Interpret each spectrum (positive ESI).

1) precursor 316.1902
316.189;12 [C19H26NO3+ (precursor)] / 194.153;4 [C12H20NO+] / 187.076;4 [C12H11O2+] / 168.137;4 / 159.082;3 / 149.059;5 / 136.047;7 / 135.043;100 [C8H7O2+] / 112.076;17 [C6H10NO+] / 86.096;6
Interpretation: Formula C19H25NO3, ion [M+H]+. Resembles piperettine (O=C(CCCCC=Cc1ccc2c(c1)OCO2)N1CCCCC1) but not peak for peak; possibly an isomer. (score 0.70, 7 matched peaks). Retention 269 s.

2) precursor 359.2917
359.292;40 [C24H39O2+ (precursor)] / 195.137;25 [C12H19O2+] / 163.147;39 [C12H19+] / 149.131;67 [C11H17+] / 135.116;100 [C10H15+] / 133.100;38 [C10H13+] / 121.101;51 [C9H13+] / 109.102;35 [C8H13+] / 107.086;52 [C8H11+] / 95.085;38 [C7H11+]
Interpretation: C24H40O3, seen as [M+H-H2O]+. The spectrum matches Lithocholic acid, CC(CCC(=O)O)C1CCC2C3CCC4CC(O)CCC4(C)C3CCC12C (MSI level 2). Retention 308 s.

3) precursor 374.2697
374.270;33 [C23H36NO3+ (precursor)] / 301.180;9 [C19H25O3+ loss of C4H11N] / 163.075;13 [C10H11O2+] / 149.060;15 [C9H9O2+] / 137.060;4 [C8H9O2+] / 131.050;4 / 124.047;10 / 123.045;100 [C7H7O2+] / 107.050;5 [C7H7O+] / 81.071;3
Interpretation: Ion formula C23H36NO3+; adduct and structure open. Retention 288 s.

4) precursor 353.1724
353.173;100 [C20H26NaO4+ (precursor)] / 309.178;4 / 308.170;14 / 307.167;67 [C19H24NaO2+ loss of CH2O2] / 173.133;4 [C13H17+] / 161.132;6 [C12H17+] / 135.116;5 [C10H15+] / 105.070;4 [C8H9+] / 95.087;4 [C7H11+] / 93.069;4 [C7H9+]
Interpretation: C20H26NaO4+; most likely C20H26O4 as [M+Na]+. No structure assigned. Retention 265 s.
Chance of each structure for C20H26O4 [M+Na]+: Carnosol, CC(C)c1cc2c(c(O)c1O)C13CCCC(C)(C)C1CC2OC3=O, p=0.47 | CC(C)C1=CC2=C(C(=O)C1=O)C1(OC=O)CCCC(C)(C)C1CC2, p=0.17 | Przewalskin B, CC(C)C1=CC23CCC4C(=CCCC4(C)C)C2OC(=O)C3(O)C1=O, p=0.04 | CC12CCC3C(CC(=O)C4=CC(OC=O)CCC43C)C1CCC2=O, p=0.03 | not listed, p=0.29

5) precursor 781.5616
392.288;12 / 391.285;40 [C24H39O4+] / 374.278;28 / 373.274;100 [C24H37O3+] / 356.267;23 / 355.264;84 [C24H35O2+] / 338.257;6 / 337.253;21 [C24H33O+] / 310.262;13 / 309.258;54 [C23H33+]
Interpretation: Ion formula C48H77O8+; adduct and structure open. Class: Steroids and steroid derivatives. Retention 238 s.

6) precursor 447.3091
447.309;7 [C27H43O5+ (precursor)] / 274.224;16 / 273.220;75 [C19H29O+] / 256.213;23 / 255.210;100 [C19H27+] / 173.132;7 [C13H17+] / 161.132;19 [C12H17+] / 159.116;9 [C12H15+] / 147.116;13 [C11H15+] / 145.101;5 [C11H13+]
Interpretation: C27H43O5+; most likely C27H42O5 as [M+H]+. No structure assigned. Class: Steroids and steroid derivatives. Retention 310 s.
Chance of each structure for C27H42O5 [M+H]+: CC1COC2(OC3CC4C5CCC6CC(O)CCC6(C)C5CCC4(C)C3C2C)C(O)C1=O, p=0.30 | CC1C2C(CC3C4CCC5CC(O)CCC5(C)C4CCC32C)OC12CCC(C(=O)O)CO2 (in silico), p=0.04 | not listed, p=0.66

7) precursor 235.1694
235.169;100 [C15H23O2+ (precursor)] / 219.139;10 [C14H19O2+ loss of CH4] / 180.112;5 / 179.107;74 [C11H15O2+ loss of C4H8] / 123.047;7 / 91.053;4 [C7H7+ benzyl/tropylium]
Interpretation: 3,5-Ditert-butyl-4-hydroxybenzaldehyde, CC(C)(C)c1cc(C=O)cc(C(C)(C)C)c1O; C15H22O2, [M+H]+. No standard was run. Retention 290 s.
Chance of each structure for C15H22O2 [M+H]+: 3,5-Ditert-butyl-4-hydroxybenzaldehyde, CC(C)(C)c1cc(C=O)cc(C(C)(C)C)c1O, p=0.91 | 3,5-Di-tert-butylsalicylaldehyde, CC(C)(C)c1cc(C=O)c(O)c(C(C)(C)C)c1, p=0.05 | not listed, p=0.04

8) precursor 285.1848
243.137;19 [C16H19O2+ loss of C3H6] / 242.130;12 / 225.127;31 [C16H17O+ loss of C3H8O] / 215.107;100 [C14H15O2+ loss of C5H10] / 200.082;17 / 197.133;13 [C15H17+ loss of C4H8O2] / 197.097;26 [C14H13O+ loss of C5H12O] / 191.108;16 [C12H15O2+ loss of C7H10] / 173.060;35 [C11H9O2+] / 169.102;17 [C13H13+]
Interpretation: Ion formula C19H25O2+; adduct and structure open. Retention 266 s.

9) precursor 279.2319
159.117;13 / 145.101;13 [C11H13+] / 137.059;13 [C8H9O2+] / 135.118;16 / 121.101;15 [C9H13+] / 109.100;46 [C8H13+] / 95.085;100 [C7H11+] / 81.070;87 [C6H9+] / 79.055;20 [C6H7+] / 67.056;37 [C5H7+]
Interpretation: Ion formula C18H31O2+; adduct and structure open. Retention 280 s.

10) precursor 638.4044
638.405;29 / 635.397;7 / 469.330;4 [C30H45O4+] / 177.113;5 / 153.074;9 / 152.071;94 [C8H10NO2+] / 135.064;12 / 134.060;100 [C8H8NO+] / 133.086;9 / 89.060;5
Interpretation: C38H56NO7+; most likely C38H55NO7 as [M+H]+. No structure assigned. Retention 293 s.
Chance of each structure for C38H55NO7 [M+H]+: CNc1ccccc1C(=O)OC1CC2(C)C(O)CC3(C)C(C(=O)CC4C5(C)CCC(O)C(C)(CO)C5CCC43C)C2CC1(C)C=O, p=0.44 | CNc1ccccc1C(=O)OC1CC2(C)C(O)CC3(C)C4(C)CCC5C(C)(CO)C(O)CCC5(C)C4CC4OC43C2CC1(C)C=O, p=0.18 | not listed, p=0.38

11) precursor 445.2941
273.217;22 / 272.209;26 / 271.205;100 [C19H27O+] / 255.210;43 [C19H27+] / 253.194;61 [C19H25+] / 173.130;18 / 161.132;33 [C12H17+] / 159.115;17 / 151.078;18 / 147.118;17 [C11H15+]
Interpretation: C27H41O5+; most likely C27H40O5 as [M+H]+. No structure assigned. Retention 315 s.

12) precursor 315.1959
315.196;14 [C20H27O3+ (precursor)] / 227.141;6 [C16H19O+ loss of C4H8O2] / 213.128;18 [C15H17O+] / 199.113;13 [C14H15O+] / 188.115;10 / 187.112;100 [C13H15O+] / 171.081;12 [C12H11O+] / 157.064;8 [C11H9O+] / 147.080;8 [C10H11O+] / 145.065;6 [C10H9O+]
Interpretation: Putatively 1,4a-dimethyl-9-oxo-7-propan-2-yl-3,4,10,10a-tetrahydro-2H-phenanthrene-1-carboxylic acid (C20H26O3, [M+H]+): CC(C)c1ccc2c(c1)C(=O)CC1C(C)(C(=O)O)CCCC21C. Retention 275 s.

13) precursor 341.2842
341.282;41 [C24H37O+ (precursor)] / 323.273;100 [C24H35+ loss of H2O] / 213.163;51 [C16H21+] / 159.117;39 [C12H15+] / 147.117;38 [C11H15+] / 145.101;33 [C11H13+] / 135.118;38 [C10H15+] / 109.101;29 [C8H13+] / 107.085;29 [C8H11+] / 105.070;31 [C8H9+]
Interpretation: Ion formula C24H37O+; adduct and structure open. Class: Steroids and steroid derivatives. Retention 318 s.

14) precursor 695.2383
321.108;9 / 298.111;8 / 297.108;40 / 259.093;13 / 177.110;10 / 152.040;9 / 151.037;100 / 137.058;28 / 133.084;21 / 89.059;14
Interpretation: Formula only (level 4): C32H32F2N8O8, [M+H]+. Retention 208 s.

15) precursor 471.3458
471.346;100 [C30H47O4+ (precursor)] / 468.285;9 / 317.210;23 [C20H29O3+] / 235.169;18 [C15H23O2+] / 217.158;9 [C15H21O+] / 189.163;20 [C14H21+] / 175.147;13 [C13H19+] / 147.118;10 [C11H15+] / 135.117;11 [C10H15+] / 107.086;9 [C8H11+]
Interpretation: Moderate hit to enoxolone, CC1(C(=O)O)CCC2(C)CCC3(C)C(=CC(=O)C4C5(C)CCC(O)C(C)(C)C5CCC43C)C2C1; C30H46O4 as [M+H]+. The formula is firmer than the structure. Alternative with the same formula: CC1(C(=O)O)CCC2(C)CCC3(C)C(=C2C1)CC(=O)C1C2(C)CCC(O)C(C)(C)C2CCC13C. Retention 314 s.

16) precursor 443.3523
441.296;22 / 425.344;24 [C29H45O2+ loss of H2O] / 273.221;93 [C19H29O+] / 255.212;100 [C19H27+] / 201.164;25 [C15H21+] / 173.134;34 [C13H17+] / 159.117;43 [C12H15+] / 147.117;35 [C11H15+] / 135.118;21 / 107.085;21 [C8H11+]
Interpretation: Ion formula C29H47O3+; adduct and structure open. Retention 298 s.
Chance of each structure for C29H46O3 [M+H]+: C=C(C)CCC1OC2CC3C4CCC5CC(OC(C)=O)CCC5(C)C4CCC3(C)C2C1C, p=0.07 | C=CCCCCCCCC(=O)OC1CCC2(C)C(CCC3C4CCC(=O)C4(C)CCC32)C1 (in silico), p=0.07 | CC(CC(=O)OC1CCC2C3CCC4CC(=O)CCC4(C)C3CCC12C)C1CCCCC1, p=0.04 | CC(C)C1CC(=O)OC(C(C)C2=CCC3C4CCC5CC(O)CCC5(C)C4CCC23C)C1, p=0.03 | not listed, p=0.79

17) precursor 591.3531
307.000;9 / 287.015;6 / 221.136;4 / 177.111;33 [C8H17O4+] / 156.010;7 / 134.089;8 / 133.085;100 [C6H13O3+] / 131.070;6 [C6H11O3+] / 89.059;75 [C4H9O2+] / 87.044;8 [C4H7O2+]
Interpretation: HO-PEG13-OH, C26H54O14, [M+H]+, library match (level 2). SMILES OCCOCCOCCOCCOCCOCCOCCOCCOCCOCCOCCOCCOCCO. Retention 157 s.

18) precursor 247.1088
188.074;10 / 170.060;15 [C11H8NO+ loss of C2H7NO2] / 156.081;100 [C11H10N+ loss of C2H5NO3] / 155.074;10 / 146.060;19 [C9H8NO+] / 144.081;11 [C10H10N+] / 132.082;10 / 130.066;12 [C9H8N+] / 129.069;28 [C10H9+] / 118.065;12 [C8H8N+]
Interpretation: C13H15N2O3+; most likely C13H14N2O3 as [M+H]+. No structure assigned. Retention 109 s.
Chance of each structure for C13H14N2O3 [M+H]+: O=C(O)C1Cc2c([nH]c3ccccc23)C(CO)N1, p=0.38 | 3-(2-acetyl-1H-indol-3-yl)-2-aminopropanoic acid, CC(=O)c1[nH]c2ccccc2c1CC(N)C(=O)O, p=0.04 | 3-(3-acetylindol-3-yl)-2-aminopropanoic acid, CC(=O)C1(CC(N)C(=O)O)C=Nc2ccccc21, p=0.03 | not listed, p=0.55

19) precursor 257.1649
257.166;74 [C16H21N2O+ (precursor)] / 242.140;81 / 241.134;100 [C15H17N2O+ loss of CH4] / 227.119;95 [C14H15N2O+ loss of C2H6] / 213.101;43 [C13H13N2O+ loss of C3H8] / 207.122;36 / 182.095;34 [C13H12N+ loss of C3H9NO] / 120.083;37 / 119.087;34 [C9H11+] / 107.086;50 [C8H11+]
Interpretation: Ion formula C16H21N2O+; adduct and structure open. Retention 256 s.

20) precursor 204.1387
204.139;82 [C13H18NO+ (precursor)] / 190.118;5 / 189.115;71 / 188.108;100 [C12H14NO+ loss of CH4] / 174.092;24 [C11H12NO+ loss of C2H6] / 148.075;2 / 147.104;4 / 147.068;3 / 120.080;2
Interpretation: C13H18NO+; most likely C13H17NO as [M+H]+. No structure assigned. Retention 283 s.

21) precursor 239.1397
239.138;4 [C12H19N2O3+ (precursor)] / 153.072;9 / 152.071;99 [C8H10NO2+ loss of C4H9NO] / 151.087;5 [C8H11N2O+ loss of C4H8O2] / 140.069;8 [C7H10NO2+ loss of C5H9NO] / 135.063;8 / 134.060;100 [C8H8NO+] / 124.077;12 [C7H10NO+] / 106.066;4 / 96.081;3
Interpretation: C12H19N2O3+; most likely C12H18N2O3 as [M+H]+. No structure assigned. Retention 130 s.
Chance of each structure for C12H18N2O3 [M+H]+: CCCC(=O)NCc1c(CO)cnc(C)c1O (in silico), p=0.07 | Cc1ncc(CO)c(CNC(=O)C(C)C)c1O, p=0.05 | not listed, p=0.88

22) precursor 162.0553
162.055;24 [C9H8NO2+ (precursor)] / 145.049;5 / 144.044;57 [C9H6NO+ loss of H2O] / 134.061;19 [C8H8NO+ loss of CO] / 133.053;5 / 117.054;7 / 116.050;100 [C8H6N+ loss of CH2O2] / 107.050;14 [C7H7O+ loss of C2HNO] / 106.066;6 [C7H8N+ loss of C2O2] / 89.039;35 [C7H5+ loss of C2H3NO2]
Interpretation: Ion formula C9H8NO2+; adduct and structure open. Retention 127 s.

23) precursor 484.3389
449.316;28 / 448.319;100 [C30H42NO2+ loss of 2 H2O] / 340.271;28 / 339.266;86 [C24H35O+] / 321.257;61 [C24H33+] / 215.179;31 [C16H23+] / 211.147;22 [C16H19+] / 192.101;38 [C11H14NO2+] / 135.117;38 [C10H15+] / 110.060;49 [C6H8NO+]
Interpretation: C30H46NO4+; most likely C30H45NO4 as [M+H]+. No structure assigned. Retention 299 s.
Chance of each structure for C30H45NO4 [M+H]+: CC(CCC(=O)Nc1ccccc1O)C1CCC2C3CCC4CC(O)CCC4(C)C3CC(O)C12C (in silico), p=0.13 | not listed, p=0.87

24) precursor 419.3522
383.333;100 [C27H43O+ loss of 2 H2O] / 255.212;93 / 215.180;66 [C16H23+] / 201.165;67 [C15H21+] / 159.117;72 [C12H15+] / 147.116;71 [C11H15+] / 135.116;91 [C10H15+] / 121.102;72 [C9H13+] / 109.102;77 [C8H13+] / 107.086;72 [C8H11+]
Interpretation: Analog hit: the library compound | CC(CCC(O)C(C)C(=O)O)C1CCC2C3C(O)CC4CC(O)CCC4(C)C3CCC12C | [M+H-H2O]+ | delta -13.9793 | +H2 -O. Ion formula C27H47O3+. The scaffold is a hypothesis. Retention 252 s.

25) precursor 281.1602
281.158;5 [C13H21N4O3+ (precursor)] / 264.135;4 [C13H18N3O3+ loss of NH3] / 222.113;12 [C12H16NO3+ loss of CH5N3] / 221.127;4 / 184.074;2 / 152.043;13 / 151.039;100 [C8H7O3+] / 131.000;5 / 114.102;3 / 107.050;4 [C7H7O+]
Interpretation: C13H21N4O3+; most likely C13H20N4O3 as [M+H]+. No structure assigned. Retention 112 s.
Chance of each structure for C13H20N4O3 [M+H]+: COc1cc(C(=O)NCCCCNC(=N)N)ccc1O (in silico), p=0.10 | not listed, p=0.90

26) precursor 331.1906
285.185;64 [C19H25O2+ loss of CH2O2] / 267.175;47 [C19H23O+ loss of CH2O2 + H2O] / 243.138;30 [C16H19O2+ loss of C4H8O2] / 229.122;17 [C15H17O2+] / 225.127;30 [C16H17O+] / 216.111;16 / 215.107;100 [C14H15O2+] / 197.096;24 [C14H13O+] / 191.107;29 [C12H15O2+] / 173.060;23 [C11H9O2+]
Interpretation: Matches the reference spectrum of carnosol. Formula C20H26O4, ion [M+H]+, structure CC(C)c1cc2c(c(O)c1O)C13CCCC(C)(C)C1CC2OC3=O. Retention 265 s.

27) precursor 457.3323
439.321;39 [C29H43O3+ loss of H2O] / 411.325;32 [C28H43O2+ loss of CH2O2] / 231.137;32 [C15H19O2+] / 189.164;39 [C14H21+] / 187.149;44 [C14H19+] / 185.133;39 [C14H17+] / 175.149;53 [C13H19+] / 173.132;36 [C13H17+] / 149.096;100 [C10H13O+] / 133.101;36 [C10H13+]
Interpretation: C29H45O4+; most likely C29H44O4 as [M+H]+. No structure assigned. Retention 279 s.
Chance of each structure for C29H44O4 [M+H]+: 30-Norhederagenin, C=C1CCC2(C(=O)O)CCC3(C)C(=CCC4C5(C)CCC(O)C(C)(CO)C5CCC43C)C2C1, p=0.11 | CC(C)=CCCC1=C2C(CC3(C)C2CC(O)C2C4(C)CCC(O)C(C)C4CCC23C)OC1=O, p=0.04 | not listed, p=0.85

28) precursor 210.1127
210.112;21 [C11H16NO3+ (precursor)] / 163.059;10 / 162.055;100 [C9H8NO2+ loss of C2H8O] / 147.092;4 / 145.046;9 / 144.044;34 [C9H6NO+ loss of C2H10O2] / 134.059;14 [C8H8NO+ loss of C3H8O2] / 117.054;5 / 116.050;26 [C8H6N+ loss of C3H10O3] / 96.045;52 [C5H6NO+]
Interpretation: Ion formula C11H16NO3+; adduct and structure open. Retention 125 s.

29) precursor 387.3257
215.179;65 [C16H23+] / 161.132;78 [C12H17+] / 149.133;100 [C11H17+] / 147.117;88 [C11H15+] / 145.102;73 [C11H13+] / 135.117;77 [C10H15+] / 121.101;73 [C9H13+] / 119.086;65 [C9H11+] / 107.086;77 [C8H11+] / 95.086;64 [C7H11+]
Interpretation: Ion formula C26H43O2+; adduct and structure open. Retention 247 s.

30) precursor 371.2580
325.252;62 [C23H33O+ loss of CH2O2] / 307.242;26 [C23H31+ loss of CH2O2 + H2O] / 213.164;28 [C16H21+] / 211.147;19 [C16H19+] / 199.150;28 [C15H19+] / 161.133;19 [C12H17+] / 159.117;18 [C12H15+] / 147.117;100 [C11H15+] / 145.101;50 [C11H13+] / 119.086;19 [C9H11+]
Interpretation: Ion formula C24H35O3+; adduct and structure open. Class: Steroids and steroid derivatives. Retention 243 s.

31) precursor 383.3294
383.331;92 [C27H43O+ (precursor)] / 365.319;59 [C27H41+ loss of H2O] / 255.209;63 [C19H27+] / 215.179;72 [C16H23+] / 201.163;66 [C15H21+] / 187.147;60 [C14H19+] / 161.133;74 [C12H17+] / 147.116;79 [C11H15+] / 135.116;100 [C10H15+] / 109.101;71 [C8H13+]
Interpretation: Ion formula C27H43O+; adduct and structure open. Retention 262 s.

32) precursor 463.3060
290.220;18 / 289.217;74 [C19H29O2+] / 272.209;21 / 271.206;100 [C19H27O+] / 254.200;18 / 253.196;68 [C19H25+] / 171.118;10 [C13H15+] / 161.132;9 [C12H17+] / 147.117;9 [C11H15+] / 145.102;9 [C11H13+]
Interpretation: C27H43O6+; most likely C27H42O6 as [M+H]+. No structure assigned. Class: Steroids and steroid derivatives. Retention 254 s.

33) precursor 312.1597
227.070;46 [C14H11O3+ loss of C5H11N] / 199.076;20 [C13H11O2+] / 197.061;23 [C13H9O2+] / 170.068;12 / 169.065;100 [C12H9O+] / 142.073;8 / 141.070;68 [C11H9+] / 131.050;12 [C9H7O+] / 112.075;9 [C6H10NO+] / 103.055;7 [C8H7+]
Interpretation: Ion formula C19H22NO3+; adduct and structure open. Retention 263 s.

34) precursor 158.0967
158.097;14 [C11H12N+ (precursor)] / 156.081;6 / 144.076;6 / 143.073;100 / 142.066;13 [C10H8N+ loss of CH4] / 118.063;6 / 117.057;7 / 115.053;15 [C9H7+ loss of C2H5N] / 107.048;5 / 72.937;6
Interpretation: Ion formula C11H12N+; adduct and structure open. Possibly formed in the source. Retention 134 s.

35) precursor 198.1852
198.186;100 [C12H24NO+ (precursor)] / 142.122;5 [C8H16NO+ loss of C4H8] / 128.952;8 / 122.035;6 / 86.060;35 [C4H8NO+]
Interpretation: C12H24NO+; most likely C12H23NO as [M+H]+. No structure assigned. Retention 247 s.
Chance of each structure for C12H23NO [M+H]+: Azacyclotridecan-2-one, O=C1CCCCCCCCCCCN1, p=0.27 | not listed, p=0.73

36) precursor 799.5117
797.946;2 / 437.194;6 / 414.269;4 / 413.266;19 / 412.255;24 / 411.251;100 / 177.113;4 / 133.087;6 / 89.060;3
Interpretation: Ion formula C48H72NaO8+; adduct and structure open. Retention 243 s.

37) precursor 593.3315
467.236;2 / 466.233;4 / 303.166;6 [C12H23N4O5+] / 302.158;20 / 301.154;100 [C17H21N2O3+] / 181.105;6 / 180.102;39 [C10H14NO2+] / 177.113;3 / 133.086;3 / 89.061;2
Interpretation: C33H45N4O6+; most likely C33H44N4O6 as [M+H]+. No structure assigned. Retention 305 s.
Chance of each structure for C33H44N4O6 [M+H]+: Urobilinogen, CCC1=C(C)C(Cc2[nH]c(Cc3[nH]c(CC4NC(=O)C(C)=C4CC)c(C)c3CCC(=O)O)c(CCC(=O)O)c2C)NC1=O, p=0.45 | not listed, p=0.55

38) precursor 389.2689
355.264;64 / 325.252;60 [C23H33O+ loss of CH2O2 + H2O] / 309.257;100 [C23H33+ loss of CH4O4] / 215.179;32 [C16H23+] / 213.165;43 [C16H21+] / 199.149;42 [C15H19+] / 161.132;34 [C12H17+] / 159.117;31 [C12H15+] / 147.117;84 [C11H15+] / 145.101;78 [C11H13+]
Interpretation: Level 3: related to the [M+H-H2O]+ ion of 12-Ketolithocholic acid, CC(CCC(=O)O)C1CCC2C3CCC4CC(O)CCC4(C)C3CC(=O)C12C, with +O (+15.9949 Da). Ion formula C24H37O4+. Likely change: an extra oxygen (hydroxylated or oxidized form). Treat the relationship as a lead only. Retention 245 s.

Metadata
Run details: blank or medium control
